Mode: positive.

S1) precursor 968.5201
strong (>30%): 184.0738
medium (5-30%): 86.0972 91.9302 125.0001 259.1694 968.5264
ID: No annotation. tR 7.2 min.

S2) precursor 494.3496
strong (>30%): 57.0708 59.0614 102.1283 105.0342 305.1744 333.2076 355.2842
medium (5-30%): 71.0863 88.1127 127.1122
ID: Ion formula C28H48NO6+; adduct and structure open. tR 7.3 min.
Peak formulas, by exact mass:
57.0708: C4H9+
71.0863: C5H11+
105.0342: C7H5O+
127.1122: C8H15O+
305.1744: C18H25O4+ (C10H23NO2 lost)
333.2076: C20H29O4+ (C8H19NO2 lost)
355.2842: C21H39O4+ (C7H9NO2 lost)

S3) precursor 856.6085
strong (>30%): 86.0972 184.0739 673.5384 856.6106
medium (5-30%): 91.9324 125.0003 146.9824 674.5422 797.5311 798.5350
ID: Tentative composition C45H88NNaO10P+. Another ion of the same compound would help confirm this. tR 8.5 min.
Peak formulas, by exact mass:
86.0972: C5H12N+
146.9824: C2H5NaO4P+
797.5311: C42H79NaO10P+ (C3H9N lost)
856.6106: precursor

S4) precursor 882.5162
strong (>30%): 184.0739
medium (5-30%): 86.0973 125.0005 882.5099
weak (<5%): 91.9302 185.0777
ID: Unknown. tR 9.1 min.

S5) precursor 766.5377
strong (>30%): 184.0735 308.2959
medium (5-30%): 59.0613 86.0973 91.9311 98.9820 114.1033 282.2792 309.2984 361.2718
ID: Tentative composition C43H77NO8P+. Likely class: Glycerophospholipids. tR 9.2 min.
Peak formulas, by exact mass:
86.0973: C5H12N+
184.0735: C5H15NO4P+
282.2792: C18H36NO+
308.2959: C20H38NO+

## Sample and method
Source: Homo sapiens
Mass spectrometer: Q-Exactive
Preparation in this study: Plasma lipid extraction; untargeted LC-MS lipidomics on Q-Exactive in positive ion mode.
Material: plasma
Clinical group: early-stage lung cancer
Method: positive mode LC-MS, Q-Exactive
Title: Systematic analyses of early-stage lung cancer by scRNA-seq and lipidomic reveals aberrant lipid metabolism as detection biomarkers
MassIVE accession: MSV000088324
